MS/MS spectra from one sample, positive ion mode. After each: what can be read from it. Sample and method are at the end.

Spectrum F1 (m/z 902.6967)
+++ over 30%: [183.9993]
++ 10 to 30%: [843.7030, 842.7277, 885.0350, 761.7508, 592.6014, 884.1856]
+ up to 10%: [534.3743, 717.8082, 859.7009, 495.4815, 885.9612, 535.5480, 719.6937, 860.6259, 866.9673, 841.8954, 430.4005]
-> Lipid PC O-44:4 (C52H98NO7P, [M+Na]+); chains and positions are not fixed. Another ion of the same compound would help confirm this. RT = 64.5 min.
Peak assignments: 592.6014: C39H78NO2+ | 430.4005: C27H53NNaO+

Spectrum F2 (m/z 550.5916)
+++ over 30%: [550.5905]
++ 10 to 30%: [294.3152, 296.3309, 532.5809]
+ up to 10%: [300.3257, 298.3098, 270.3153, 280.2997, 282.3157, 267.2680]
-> Composition C37H76NO+; not identified further. RT = 67.1 min.
Peak assignments: 550.5905: C37H76NO+ (precursor) | 532.5809: C37H74N+ loss of H2O | 300.3257: C19H42NO+ | 298.3098: C19H40NO+ | 296.3309: C20H42N+ | 294.3152: C20H40N+ | 270.3153: C18H40N+

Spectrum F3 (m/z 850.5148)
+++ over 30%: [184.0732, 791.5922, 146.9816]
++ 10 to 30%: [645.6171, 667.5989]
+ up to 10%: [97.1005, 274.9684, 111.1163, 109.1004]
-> No confident match or formula. RT = 67.5 min

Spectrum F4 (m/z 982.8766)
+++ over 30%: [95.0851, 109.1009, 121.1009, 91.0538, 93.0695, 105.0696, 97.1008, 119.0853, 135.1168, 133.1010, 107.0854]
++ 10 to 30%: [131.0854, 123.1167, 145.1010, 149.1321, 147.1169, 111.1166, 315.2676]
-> Ion C63H116NO6+, likely [M+NH4]+ of C63H112O6; structure open. Class: Glycerolipids. RT = 72.3 min.
Peak assignments: 315.2676: C22H35O+ | 149.1321: C11H17+ | 147.1169: C11H15+ | 145.1010: C11H13+ | 135.1168: C10H15+ | 133.1010: C10H13+ | 131.0854: C10H11+ | 123.1167: C9H15+ | 121.1009: C9H13+ | 119.0853: C9H11+ | 111.1166: C8H15+ | 109.1009: C8H13+ | 107.0854: C8H11+ | 105.0696: C8H9+ | 97.1008: C7H13+ | 95.0851: C7H11+ | 93.0695: C7H9+ | 91.0538: C7H7+

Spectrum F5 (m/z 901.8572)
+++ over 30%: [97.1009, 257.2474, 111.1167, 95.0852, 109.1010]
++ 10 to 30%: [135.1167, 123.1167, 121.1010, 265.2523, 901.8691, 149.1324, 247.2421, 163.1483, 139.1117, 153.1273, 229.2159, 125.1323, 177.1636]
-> Ion formula probably C59H113O5+. RT = 73.5 min.
Peak assignments: 265.2523: C18H33O+ | 257.2474: C16H33O2+ | 247.2421: C18H31+ | 229.2159: C14H29O2+ | 177.1636: C13H21+ | 163.1483: C12H19+ | 153.1273: C10H17O+ | 149.1324: C11H17+ | 139.1117: C9H15O+ | 135.1167: C10H15+ | 125.1323: C9H17+ | 123.1167: C9H15+ | 121.1010: C9H13+ | 111.1167: C8H15+ | 109.1010: C8H13+ | 97.1009: C7H13+ | 95.0852: C7H11+

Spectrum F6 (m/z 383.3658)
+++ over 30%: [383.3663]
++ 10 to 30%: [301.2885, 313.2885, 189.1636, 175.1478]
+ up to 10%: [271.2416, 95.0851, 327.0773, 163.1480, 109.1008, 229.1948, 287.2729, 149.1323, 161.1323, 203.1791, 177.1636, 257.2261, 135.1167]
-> Composition C28H47+; not identified further. Class: Steroids and steroid derivatives. RT = 73.7 min.
Peak assignments: 383.3663: C28H47+ (precursor) | 313.2885: C23H37+ loss of C5H10 | 301.2885: C22H37+ loss of C6H10 | 287.2729: C21H35+ loss of C7H12 | 271.2416: C20H31+ | 257.2261: C19H29+ | 229.1948: C17H25+ | 203.1791: C15H23+ | 189.1636: C14H21+ | 177.1636: C13H21+ | 175.1478: C13H19+ | 163.1480: C12H19+ | 161.1323: C12H17+ | 149.1323: C11H17+ | 135.1167: C10H15+ | 109.1008: C8H13+ | 95.0851: C7H11+

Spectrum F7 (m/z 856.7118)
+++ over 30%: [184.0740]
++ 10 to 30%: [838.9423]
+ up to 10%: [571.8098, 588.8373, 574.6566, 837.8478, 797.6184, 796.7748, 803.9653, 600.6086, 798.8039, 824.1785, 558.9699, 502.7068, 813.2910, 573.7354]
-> Lipid: PC O-42:2 (C50H98NO7P, [M+H]+). Only the total of carbons and double bonds is known. RT = 76.9 min

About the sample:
Species: Homo sapiens
Mass spectrometer: LTQ Orbitrap Velos
Sample metadata: material: Calu-3 2B4 cells; treatment: MERS-CoV delta35 mutant infection; time: 0 hours; method: lipidomics, positive mode
Project: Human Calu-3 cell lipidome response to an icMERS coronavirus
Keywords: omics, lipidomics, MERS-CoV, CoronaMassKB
